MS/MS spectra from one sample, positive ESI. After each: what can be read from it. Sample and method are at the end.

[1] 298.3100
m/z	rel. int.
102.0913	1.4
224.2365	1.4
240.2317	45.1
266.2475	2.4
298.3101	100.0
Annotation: The ion is C19H40NO+. Elutes at 1609 s.
Assigned peaks: m/z 240.2317 C15H30NO+; m/z 298.3101 C19H40NO+ precursor

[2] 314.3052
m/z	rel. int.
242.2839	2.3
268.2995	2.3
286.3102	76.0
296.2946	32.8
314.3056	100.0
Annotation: C19H40NO2+; most likely C19H39NO2 as [M+H]+. No structure assigned. Elutes at 1610 s.
Assigned peaks: m/z 286.3102 C18H40NO+; m/z 296.2946 C19H38NO+; m/z 314.3056 C19H40NO2+ precursor

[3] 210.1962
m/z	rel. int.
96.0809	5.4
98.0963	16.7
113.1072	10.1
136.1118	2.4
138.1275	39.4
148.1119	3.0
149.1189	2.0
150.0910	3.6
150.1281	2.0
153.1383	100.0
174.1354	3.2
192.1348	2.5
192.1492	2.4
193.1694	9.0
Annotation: C12H24N3+; most likely C12H23N3 as [M+H]+. No structure assigned. Elutes at 1648 s.
Assigned peaks: m/z 96.0809 C6H10N+; m/z 98.0963 C6H12N+; m/z 113.1072 C6H13N2+; m/z 138.1275 C9H16N+; m/z 153.1383 C9H17N2+; m/z 193.1694 C12H21N2+

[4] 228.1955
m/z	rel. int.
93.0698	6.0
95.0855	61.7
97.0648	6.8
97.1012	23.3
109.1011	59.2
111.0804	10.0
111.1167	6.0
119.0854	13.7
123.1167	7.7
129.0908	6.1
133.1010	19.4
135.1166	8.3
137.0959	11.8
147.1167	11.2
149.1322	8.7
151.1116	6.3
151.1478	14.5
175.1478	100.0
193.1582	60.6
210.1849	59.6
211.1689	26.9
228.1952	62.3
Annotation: The ion is C13H26NO2+. Class: Fatty Acyls. Elutes at 1648 s.
Assigned peaks: m/z 93.0698 C7H9+; m/z 95.0855 C7H11+; m/z 97.0648 C6H9O+; m/z 97.1012 C7H13+; m/z 109.1011 C8H13+; m/z 111.0804 C7H11O+; m/z 111.1167 C8H15+; m/z 119.0854 C9H11+; m/z 123.1167 C9H15+; m/z 129.0908 C7H13O2+; m/z 133.1010 C10H13+; m/z 135.1166 C10H15+; m/z 147.1167 C11H15+; m/z 149.1322 C11H17+; m/z 151.1116 C10H15O+; m/z 151.1478 C11H19+; m/z 175.1478 C13H19+; m/z 193.1582 C13H21O+; m/z 210.1849 C13H24NO+; m/z 211.1689 C13H23O2+; m/z 228.1952 C13H26NO2+ precursor

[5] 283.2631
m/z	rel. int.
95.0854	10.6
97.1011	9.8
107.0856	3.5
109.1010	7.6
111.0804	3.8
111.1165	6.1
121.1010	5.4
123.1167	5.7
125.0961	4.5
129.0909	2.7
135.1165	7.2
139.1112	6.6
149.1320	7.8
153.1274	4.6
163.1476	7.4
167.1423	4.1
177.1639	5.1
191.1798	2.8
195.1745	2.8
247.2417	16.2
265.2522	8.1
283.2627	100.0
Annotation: C18H35O2+; most likely C18H34O2 as [M+H]+. No structure assigned. Elutes at 1652 s.
Assigned peaks: m/z 95.0854 C7H11+; m/z 97.1011 C7H13+; m/z 107.0856 C8H11+; m/z 109.1010 C8H13+; m/z 111.0804 C7H11O+; m/z 111.1165 C8H15+; m/z 121.1010 C9H13+; m/z 123.1167 C9H15+; m/z 125.0961 C8H13O+; m/z 129.0909 C7H13O2+; m/z 135.1165 C10H15+; m/z 139.1112 C9H15O+; m/z 149.1320 C11H17+; m/z 153.1274 C10H17O+; m/z 167.1423 C11H19O+; m/z 195.1745 C13H23O+; m/z 247.2417 C18H31+; m/z 265.2522 C18H33O+; m/z 283.2627 C18H35O2+ precursor

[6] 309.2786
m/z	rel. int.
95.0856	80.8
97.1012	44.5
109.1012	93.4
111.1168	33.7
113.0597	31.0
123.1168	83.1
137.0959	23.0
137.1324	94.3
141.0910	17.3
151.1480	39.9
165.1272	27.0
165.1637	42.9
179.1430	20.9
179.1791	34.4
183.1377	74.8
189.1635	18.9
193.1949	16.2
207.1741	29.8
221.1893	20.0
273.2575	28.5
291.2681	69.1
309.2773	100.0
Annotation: The ion is C20H37O2+. Elutes at 1653 s.
Assigned peaks: m/z 95.0856 C7H11+; m/z 97.1012 C7H13+; m/z 109.1012 C8H13+; m/z 111.1168 C8H15+; m/z 113.0597 C6H9O2+; m/z 123.1168 C9H15+; m/z 137.0959 C9H13O+; m/z 137.1324 C10H17+; m/z 141.0910 C8H13O2+; m/z 151.1480 C11H19+; m/z 165.1272 C11H17O+; m/z 165.1637 C12H21+; m/z 179.1430 C12H19O+; m/z 179.1791 C13H23+; m/z 183.1377 C11H19O2+; m/z 193.1949 C14H25+; m/z 207.1741 C14H23O+; m/z 221.1893 C15H25O+; m/z 273.2575 C20H33+; m/z 291.2681 C20H35O+; m/z 309.2773 C20H37O2+ precursor

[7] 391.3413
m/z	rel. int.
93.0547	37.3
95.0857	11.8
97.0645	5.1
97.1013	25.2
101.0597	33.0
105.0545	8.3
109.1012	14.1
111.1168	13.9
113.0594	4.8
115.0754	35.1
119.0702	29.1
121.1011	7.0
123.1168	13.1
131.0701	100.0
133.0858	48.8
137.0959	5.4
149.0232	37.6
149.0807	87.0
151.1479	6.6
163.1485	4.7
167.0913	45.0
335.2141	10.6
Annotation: C22H47O5+; most likely C22H46O5 as [M+H]+. No structure assigned. Elutes at 1653 s.
Ranked candidates for C22H46O5 [M+H]+: 0.26 CC(C)CCCC(C)CCCC(C)CCCOCC(O)COCC(O)CO; 0.14 3-(3-hexadecoxy-2-hydroxypropoxy)propane-1,2-diol, CCCCCCCCCCCCCCCCOCC(O)COCC(O)CO; 0.60 none of these
Assigned peaks: m/z 93.0547 C3H9O3+; m/z 95.0857 C7H11+; m/z 97.0645 C6H9O+; m/z 97.1013 C7H13+; m/z 101.0597 C5H9O2+; m/z 105.0545 C4H9O3+; m/z 109.1012 C8H13+; m/z 111.1168 C8H15+; m/z 113.0594 C6H9O2+; m/z 115.0754 C6H11O2+; m/z 119.0702 C5H11O3+; m/z 121.1011 C9H13+; m/z 123.1168 C9H15+; m/z 131.0701 C6H11O3+; m/z 137.0959 C9H13O+; m/z 149.0807 C6H13O4+; m/z 151.1479 C11H19+; m/z 163.1485 C12H19+; m/z 167.0913 C6H15O5+

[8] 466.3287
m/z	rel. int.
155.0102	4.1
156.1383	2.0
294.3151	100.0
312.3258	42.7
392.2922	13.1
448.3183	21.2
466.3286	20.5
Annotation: C23H49NO6P+; most likely C23H48NO6P as [M+H]+. No structure assigned. Class: Glycerophospholipids. Elutes at 1656 s.
Assigned peaks: m/z 155.0102 C3H8O5P+; m/z 294.3151 C20H40N+; m/z 312.3258 C20H42NO+; m/z 392.2922 C20H43NO4P+; m/z 448.3183 C23H47NO5P+; m/z 466.3286 C23H49NO6P+ precursor

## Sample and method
Species: Homo sapiens
Acquired on: LTQ Orbitrap Velos
Method: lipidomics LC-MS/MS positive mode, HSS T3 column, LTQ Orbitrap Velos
Treatment: mock infection
Material: primary human airway epithelial cells
Time: 36 h
Dataset: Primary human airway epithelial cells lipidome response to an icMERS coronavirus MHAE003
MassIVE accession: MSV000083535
